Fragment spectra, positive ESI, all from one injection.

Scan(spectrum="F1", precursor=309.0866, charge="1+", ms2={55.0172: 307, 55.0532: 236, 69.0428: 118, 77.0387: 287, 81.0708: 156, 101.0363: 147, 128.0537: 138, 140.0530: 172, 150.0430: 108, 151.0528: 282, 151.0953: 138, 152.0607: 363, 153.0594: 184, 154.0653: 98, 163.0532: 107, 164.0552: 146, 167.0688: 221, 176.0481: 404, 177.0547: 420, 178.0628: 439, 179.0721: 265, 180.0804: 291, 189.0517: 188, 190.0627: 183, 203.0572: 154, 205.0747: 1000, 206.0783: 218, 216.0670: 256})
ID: Likely formula C17H12N2O4 ([M+H]+, ion C17H13N2O4+). Eluted at 1.6 min.
Peak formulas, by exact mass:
55.0172 = C3H3O+
77.0387 = C6H5+
151.0528 = C12H7+ loss of C5H6N2O4
163.0532 = C13H7+ loss of C4H6N2O4
177.0547 = C10H9O3+ loss of C7H4N2O
178.0628 = C13H8N+ loss of C4H5NO4
180.0804 = C13H10N+ loss of C4H3NO4
205.0747 = C14H9N2+ loss of C3H4O4
Candidates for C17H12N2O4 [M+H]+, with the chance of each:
Flazin, O=C(O)c1cc2c([nH]c3ccccc32)c(-c2ccc(CO)o2)n1 0.36
O=C(O)C(=Cc1c[nH]c2ncccc12)c1ccc2c(c1)OCO2 0.04
other 0.60

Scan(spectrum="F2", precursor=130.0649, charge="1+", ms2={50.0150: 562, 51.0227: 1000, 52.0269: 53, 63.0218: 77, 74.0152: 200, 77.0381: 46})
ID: Level 2: Quinoline | C9H7N | [M+H]+ | c1ccc2ncccc2c1. Eluted at 1.4 min.
Peak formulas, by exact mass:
51.0227 = C4H3+ loss of C5H5N
63.0218 = C5H3+ loss of C4H5N
77.0381 = C6H5+ phenyl

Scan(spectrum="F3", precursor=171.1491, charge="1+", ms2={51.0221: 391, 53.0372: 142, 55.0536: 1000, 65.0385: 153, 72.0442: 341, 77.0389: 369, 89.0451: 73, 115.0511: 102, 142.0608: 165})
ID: Likely formula C9H18N2O ([M+H]+, ion C9H19N2O+). Eluted at 1.5 min.
Peak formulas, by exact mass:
51.0221 = C4H3+ loss of C5H16N2O
53.0372 = C4H5+ loss of C5H14N2O
55.0536 = C4H7+ loss of C5H12N2O
65.0385 = C5H5+ loss of C4H14N2O
72.0442 = C3H6NO+ loss of C6H13N
77.0389 = C6H5+ loss of C3H14N2O
Candidates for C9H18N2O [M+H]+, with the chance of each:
3-Cyclohexyl-1,1-dimethylurea, CN(C)C(=O)NC1CCCCC1 0.49
other 0.51

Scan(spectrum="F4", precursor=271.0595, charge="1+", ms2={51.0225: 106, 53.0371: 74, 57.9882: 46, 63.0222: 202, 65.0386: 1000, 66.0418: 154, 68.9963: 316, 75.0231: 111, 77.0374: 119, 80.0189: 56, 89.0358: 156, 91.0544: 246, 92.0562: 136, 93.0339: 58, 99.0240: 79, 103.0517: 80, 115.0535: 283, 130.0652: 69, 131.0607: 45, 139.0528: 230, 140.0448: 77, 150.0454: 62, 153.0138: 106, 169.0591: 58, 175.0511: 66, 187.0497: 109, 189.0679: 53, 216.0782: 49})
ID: Ion formula C15H11O5+; adduct and structure open. Eluted at 1.7 min.
Peak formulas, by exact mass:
51.0225 = C4H3+
53.0371 = C4H5+
63.0222 = C5H3+
65.0386 = C5H5+
68.9963 = C3HO2+
77.0374 = C6H5+ loss of C9H6O5
91.0544 = C7H7+ loss of C8H4O5
93.0339 = C6H5O+ loss of C9H6O4
115.0535 = C9H7+ loss of C6H4O5
139.0528 = C11H7+ loss of C4H4O5

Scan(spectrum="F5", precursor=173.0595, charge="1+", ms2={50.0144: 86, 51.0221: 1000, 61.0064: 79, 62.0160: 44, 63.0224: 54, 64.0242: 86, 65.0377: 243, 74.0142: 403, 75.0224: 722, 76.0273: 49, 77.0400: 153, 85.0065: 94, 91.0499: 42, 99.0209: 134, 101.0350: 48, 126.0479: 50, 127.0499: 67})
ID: Ion formula C11H9O2+; adduct and structure open. Eluted at 1.6 min.
Peak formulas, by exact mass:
51.0221 = C4H3+ loss of C7H6O2
63.0224 = C5H3+ loss of C6H6O2
65.0377 = C5H5+ loss of C6H4O2

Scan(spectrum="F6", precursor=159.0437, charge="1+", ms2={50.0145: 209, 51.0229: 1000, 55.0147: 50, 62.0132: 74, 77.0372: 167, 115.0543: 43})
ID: Ion formula C10H7O2+; adduct and structure open. Eluted at 1.4 min.
Peak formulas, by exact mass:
51.0229 = C4H3+ loss of C6H4O2
77.0372 = C6H5+ loss of C4H2O2
115.0543 = C9H7+ loss of CO2

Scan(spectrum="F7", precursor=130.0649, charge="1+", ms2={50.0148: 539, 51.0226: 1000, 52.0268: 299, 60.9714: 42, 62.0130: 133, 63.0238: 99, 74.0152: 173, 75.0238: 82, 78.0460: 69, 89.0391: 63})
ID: Level 2: Quinoline | C9H7N | [M+H]+ | c1ccc2ncccc2c1. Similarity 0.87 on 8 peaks. Eluted at 1.4 min.
Peak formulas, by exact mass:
51.0226 = C4H3+ loss of C5H5N
63.0238 = C5H3+ loss of C4H5N

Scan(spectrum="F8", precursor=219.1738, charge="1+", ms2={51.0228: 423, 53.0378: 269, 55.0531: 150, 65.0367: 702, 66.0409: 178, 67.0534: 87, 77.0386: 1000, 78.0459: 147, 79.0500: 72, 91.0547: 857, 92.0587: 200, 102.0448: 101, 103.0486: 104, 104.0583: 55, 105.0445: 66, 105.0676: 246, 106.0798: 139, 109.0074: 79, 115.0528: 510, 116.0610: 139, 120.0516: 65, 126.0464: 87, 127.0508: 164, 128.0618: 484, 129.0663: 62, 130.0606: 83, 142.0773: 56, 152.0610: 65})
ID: Ion formula C15H23O+; adduct and structure open. Eluted at 1.7 min.
Peak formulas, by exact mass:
51.0228 = C4H3+ loss of C11H20O
53.0378 = C4H5+ loss of C11H18O
55.0531 = C4H7+ loss of C11H16O
67.0534 = C5H7+ loss of C10H16O
77.0386 = C6H5+ loss of C9H18O
91.0547 = C7H7+ loss of C8H16O
115.0528 = C9H7+ loss of C6H16O

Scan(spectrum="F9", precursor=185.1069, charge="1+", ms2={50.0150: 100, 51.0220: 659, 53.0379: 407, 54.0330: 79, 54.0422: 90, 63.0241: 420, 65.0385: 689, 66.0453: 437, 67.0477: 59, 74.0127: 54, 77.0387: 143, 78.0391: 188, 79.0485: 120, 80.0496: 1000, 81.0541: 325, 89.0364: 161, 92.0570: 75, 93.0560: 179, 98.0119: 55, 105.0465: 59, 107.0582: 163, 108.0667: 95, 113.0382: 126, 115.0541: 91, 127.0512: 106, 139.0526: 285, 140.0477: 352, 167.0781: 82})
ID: Likely formula C12H12N2 ([M+H]+, ion C12H13N2+). Eluted at 1.8 min.
Peak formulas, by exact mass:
51.0220 = C4H3+ loss of C8H10N2
53.0379 = C4H5+ loss of C8H8N2
54.0330 = C3H4N+ loss of C9H9N
63.0241 = C5H3+ loss of C7H10N2
65.0385 = C5H5+ loss of C7H8N2
77.0387 = C6H5+ loss of C6H8N2
80.0496 = C5H6N+ loss of C7H7N
113.0382 = C9H5+ loss of C3H8N2
115.0541 = C9H7+ loss of C3H6N2
139.0526 = C11H7+ loss of CH6N2
140.0477 = C10H6N+ loss of C2H7N

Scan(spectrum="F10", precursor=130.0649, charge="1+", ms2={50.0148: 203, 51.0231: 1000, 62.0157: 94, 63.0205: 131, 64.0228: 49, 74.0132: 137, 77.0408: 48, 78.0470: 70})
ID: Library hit: Quinoline; C9H7N; [M+H]+; c1ccc2ncccc2c1. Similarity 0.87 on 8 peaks. Eluted at 1.4 min.
Peak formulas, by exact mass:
51.0231 = C4H3+ loss of C5H5N

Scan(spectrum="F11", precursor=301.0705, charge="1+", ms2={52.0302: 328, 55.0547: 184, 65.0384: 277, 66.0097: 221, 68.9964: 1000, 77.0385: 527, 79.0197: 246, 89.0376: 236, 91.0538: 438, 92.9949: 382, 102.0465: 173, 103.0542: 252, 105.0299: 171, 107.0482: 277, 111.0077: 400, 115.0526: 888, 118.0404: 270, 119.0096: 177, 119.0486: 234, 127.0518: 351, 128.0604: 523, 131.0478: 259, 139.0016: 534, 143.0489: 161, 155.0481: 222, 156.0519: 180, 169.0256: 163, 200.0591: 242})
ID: Ion formula C16H13O6+; adduct and structure open. Eluted at 1.6 min.
Peak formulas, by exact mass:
55.0547 = C4H7+
65.0384 = C5H5+
68.9964 = C3HO2+
77.0385 = C6H5+
89.0376 = C7H5+
91.0538 = C7H7+
103.0542 = C8H7+ loss of C8H6O6
107.0482 = C7H7O+ loss of C9H6O5
111.0077 = C5H3O3+ loss of C11H10O3
115.0526 = C9H7+ loss of C7H6O6
119.0486 = C8H7O+ loss of C8H6O5
131.0478 = C9H7O+ loss of C7H6O5
143.0489 = C10H7O+ loss of C6H6O5
155.0481 = C11H7O+ loss of C5H6O5

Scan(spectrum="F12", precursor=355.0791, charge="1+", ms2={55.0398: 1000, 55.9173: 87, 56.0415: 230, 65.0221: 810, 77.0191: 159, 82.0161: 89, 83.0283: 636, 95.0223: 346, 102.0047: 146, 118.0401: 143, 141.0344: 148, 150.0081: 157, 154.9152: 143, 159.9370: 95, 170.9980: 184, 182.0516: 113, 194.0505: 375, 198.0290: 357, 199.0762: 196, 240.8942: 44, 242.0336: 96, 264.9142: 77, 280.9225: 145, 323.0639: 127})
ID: No confident match or formula. Eluted at 1.4 min.

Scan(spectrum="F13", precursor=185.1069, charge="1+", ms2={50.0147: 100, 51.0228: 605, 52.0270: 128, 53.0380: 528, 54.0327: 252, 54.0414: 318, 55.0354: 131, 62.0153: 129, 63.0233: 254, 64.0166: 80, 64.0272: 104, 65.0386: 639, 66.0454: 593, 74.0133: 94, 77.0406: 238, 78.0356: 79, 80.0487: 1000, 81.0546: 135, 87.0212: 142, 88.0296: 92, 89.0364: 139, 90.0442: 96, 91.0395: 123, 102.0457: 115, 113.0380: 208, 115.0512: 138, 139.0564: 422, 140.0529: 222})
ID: Likely formula C12H12N2 ([M+H]+, ion C12H13N2+). Eluted at 1.8 min.
Peak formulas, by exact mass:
51.0228 = C4H3+ loss of C8H10N2
53.0380 = C4H5+ loss of C8H8N2
54.0327 = C3H4N+ loss of C9H9N
63.0233 = C5H3+ loss of C7H10N2
64.0166 = C4H2N+ loss of C8H11N
65.0386 = C5H5+ loss of C7H8N2
80.0487 = C5H6N+ loss of C7H7N
113.0380 = C9H5+ loss of C3H8N2

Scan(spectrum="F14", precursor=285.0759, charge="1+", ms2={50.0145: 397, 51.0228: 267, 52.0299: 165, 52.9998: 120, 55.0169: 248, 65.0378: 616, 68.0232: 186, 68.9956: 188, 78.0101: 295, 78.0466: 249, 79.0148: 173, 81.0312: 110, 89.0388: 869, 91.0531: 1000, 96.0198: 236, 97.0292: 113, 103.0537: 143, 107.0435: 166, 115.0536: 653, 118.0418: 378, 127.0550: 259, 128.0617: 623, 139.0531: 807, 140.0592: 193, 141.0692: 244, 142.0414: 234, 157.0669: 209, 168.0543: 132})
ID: Likely formula C16H12O5 ([M+H]+, ion C16H13O5+). Eluted at 1.5 min.
Peak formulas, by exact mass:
51.0228 = C4H3+
55.0169 = C3H3O+
65.0378 = C5H5+
68.9956 = C3HO2+
89.0388 = C7H5+ loss of C9H8O5
91.0531 = C7H7+ loss of C9H6O5
97.0292 = C5H5O2+ loss of C11H8O3
103.0537 = C8H7+ loss of C8H6O5
115.0536 = C9H7+ loss of C7H6O5
127.0550 = C10H7+ loss of C6H6O5
139.0531 = C11H7+ loss of C5H6O5
141.0692 = C11H9+ loss of C5H4O5
Candidates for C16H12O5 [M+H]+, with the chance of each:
Glycitein, COc1cc2c(=O)c(-c3ccc(O)cc3)coc2cc1O 0.27
other 0.73

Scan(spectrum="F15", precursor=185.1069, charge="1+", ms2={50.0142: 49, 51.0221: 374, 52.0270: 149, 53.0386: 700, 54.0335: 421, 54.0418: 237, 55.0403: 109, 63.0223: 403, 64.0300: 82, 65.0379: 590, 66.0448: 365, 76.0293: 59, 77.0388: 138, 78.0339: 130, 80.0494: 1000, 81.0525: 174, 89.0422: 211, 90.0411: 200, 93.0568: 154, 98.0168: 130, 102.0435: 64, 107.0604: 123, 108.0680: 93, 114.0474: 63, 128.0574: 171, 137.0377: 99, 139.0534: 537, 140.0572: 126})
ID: Likely formula C12H12N2 ([M+H]+, ion C12H13N2+). Eluted at 1.8 min.
Peak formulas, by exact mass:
51.0221 = C4H3+ loss of C8H10N2
53.0386 = C4H5+ loss of C8H8N2
54.0335 = C3H4N+ loss of C9H9N
63.0223 = C5H3+ loss of C7H10N2
65.0379 = C5H5+ loss of C7H8N2
77.0388 = C6H5+ loss of C6H8N2
78.0339 = C5H4N+ loss of C7H9N
80.0494 = C5H6N+ loss of C7H7N
107.0604 = C6H7N2+ loss of C6H6
139.0534 = C11H7+ loss of CH6N2

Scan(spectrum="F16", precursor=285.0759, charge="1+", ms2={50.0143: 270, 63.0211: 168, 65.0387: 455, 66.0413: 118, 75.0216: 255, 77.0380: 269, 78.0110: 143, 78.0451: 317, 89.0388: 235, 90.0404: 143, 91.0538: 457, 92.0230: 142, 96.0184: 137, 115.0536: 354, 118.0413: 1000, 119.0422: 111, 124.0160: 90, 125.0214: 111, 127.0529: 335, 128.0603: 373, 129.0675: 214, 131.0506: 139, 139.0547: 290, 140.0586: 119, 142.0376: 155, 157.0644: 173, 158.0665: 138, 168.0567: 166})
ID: Likely formula C16H12O5 ([M+H]+, ion C16H13O5+). Eluted at 1.5 min.
Peak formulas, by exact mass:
63.0211 = C5H3+
65.0387 = C5H5+
77.0380 = C6H5+
89.0388 = C7H5+ loss of C9H8O5
91.0538 = C7H7+ loss of C9H6O5
115.0536 = C9H7+ loss of C7H6O5
125.0214 = C6H5O3+ loss of C10H8O2
127.0529 = C10H7+ loss of C6H6O5
139.0547 = C11H7+ loss of C5H6O5
157.0644 = C11H9O+ loss of C5H4O4
Candidates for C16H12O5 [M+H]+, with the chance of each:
Glycitein, COc1cc2c(=O)c(-c3ccc(O)cc3)coc2cc1O 0.27
other 0.73

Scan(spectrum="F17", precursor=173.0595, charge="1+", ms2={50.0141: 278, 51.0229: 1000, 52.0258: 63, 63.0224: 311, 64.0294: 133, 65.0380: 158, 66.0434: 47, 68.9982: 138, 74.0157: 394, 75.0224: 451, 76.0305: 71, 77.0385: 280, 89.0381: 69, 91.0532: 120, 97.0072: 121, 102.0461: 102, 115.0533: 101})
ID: Ion formula C11H9O2+; adduct and structure open. Eluted at 1.7 min.
Peak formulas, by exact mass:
51.0229 = C4H3+ loss of C7H6O2
63.0224 = C5H3+ loss of C6H6O2
65.0380 = C5H5+ loss of C6H4O2
68.9982 = C3HO2+ loss of C8H8
77.0385 = C6H5+ loss of C5H4O2
89.0381 = C7H5+ loss of C4H4O2
91.0532 = C7H7+ loss of C4H2O2
115.0533 = C9H7+ loss of C2H2O2

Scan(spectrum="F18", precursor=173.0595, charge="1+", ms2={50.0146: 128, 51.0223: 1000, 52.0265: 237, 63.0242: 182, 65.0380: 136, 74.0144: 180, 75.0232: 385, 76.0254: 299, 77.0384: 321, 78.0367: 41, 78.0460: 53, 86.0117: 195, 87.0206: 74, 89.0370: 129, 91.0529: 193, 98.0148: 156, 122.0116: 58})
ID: Ion formula C11H9O2+; adduct and structure open. Eluted at 1.7 min.
Peak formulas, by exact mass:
51.0223 = C4H3+ loss of C7H6O2
63.0242 = C5H3+ loss of C6H6O2
65.0380 = C5H5+ loss of C6H4O2
77.0384 = C6H5+ loss of C5H4O2
89.0370 = C7H5+ loss of C4H4O2
91.0529 = C7H7+ loss of C4H2O2

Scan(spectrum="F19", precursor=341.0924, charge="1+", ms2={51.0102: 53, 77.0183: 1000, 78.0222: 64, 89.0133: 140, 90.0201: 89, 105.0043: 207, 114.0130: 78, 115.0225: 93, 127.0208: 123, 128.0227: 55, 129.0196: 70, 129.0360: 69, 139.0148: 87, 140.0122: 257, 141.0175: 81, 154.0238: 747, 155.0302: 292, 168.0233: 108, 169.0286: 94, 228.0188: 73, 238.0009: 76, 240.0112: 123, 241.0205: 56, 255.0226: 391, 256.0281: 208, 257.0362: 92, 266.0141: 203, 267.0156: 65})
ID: Unassigned. Eluted at 1.5 min.

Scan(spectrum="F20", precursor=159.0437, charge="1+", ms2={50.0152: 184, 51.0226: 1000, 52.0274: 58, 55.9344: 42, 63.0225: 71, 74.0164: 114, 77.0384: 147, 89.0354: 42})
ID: Ion formula C10H7O2+; adduct and structure open. Eluted at 1.4 min.
Peak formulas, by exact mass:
51.0226 = C4H3+ loss of C6H4O2
63.0225 = C5H3+ loss of C5H4O2
77.0384 = C6H5+ loss of C4H2O2

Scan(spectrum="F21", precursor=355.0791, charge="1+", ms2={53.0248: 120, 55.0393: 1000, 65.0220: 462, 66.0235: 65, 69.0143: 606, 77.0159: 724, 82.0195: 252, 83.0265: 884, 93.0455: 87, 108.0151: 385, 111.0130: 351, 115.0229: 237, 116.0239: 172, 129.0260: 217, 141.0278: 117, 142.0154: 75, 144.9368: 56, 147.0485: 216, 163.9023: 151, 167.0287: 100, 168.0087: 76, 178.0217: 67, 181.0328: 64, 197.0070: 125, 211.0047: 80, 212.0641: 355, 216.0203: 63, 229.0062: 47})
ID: Unassigned. Eluted at 1.5 min.

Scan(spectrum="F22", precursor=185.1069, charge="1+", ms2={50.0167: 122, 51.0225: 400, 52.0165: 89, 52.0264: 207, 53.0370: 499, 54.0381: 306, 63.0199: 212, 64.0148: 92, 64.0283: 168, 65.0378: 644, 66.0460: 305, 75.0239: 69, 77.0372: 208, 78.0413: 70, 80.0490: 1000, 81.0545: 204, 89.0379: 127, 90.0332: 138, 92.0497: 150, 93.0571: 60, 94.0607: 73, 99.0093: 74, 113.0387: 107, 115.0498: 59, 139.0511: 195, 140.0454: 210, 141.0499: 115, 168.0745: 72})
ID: Likely formula C12H12N2 ([M+H]+, ion C12H13N2+). Eluted at 1.8 min.
Peak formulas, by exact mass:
51.0225 = C4H3+ loss of C8H10N2
52.0165 = C3H2N+ loss of C9H11N
53.0370 = C4H5+ loss of C8H8N2
65.0378 = C5H5+ loss of C7H8N2
77.0372 = C6H5+ loss of C6H8N2
80.0490 = C5H6N+ loss of C7H7N
89.0379 = C7H5+ loss of C5H8N2
90.0332 = C6H4N+ loss of C6H9N
92.0497 = C6H6N+ loss of C6H7N
113.0387 = C9H5+ loss of C3H8N2

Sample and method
Organism: Antarctic bacteria
MS platform: Agilent QTOF
Medium: IMA
Dataset: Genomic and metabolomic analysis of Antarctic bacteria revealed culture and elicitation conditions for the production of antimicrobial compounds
Keywords: Metabolome, Antarctic, Bacteria
MassIVE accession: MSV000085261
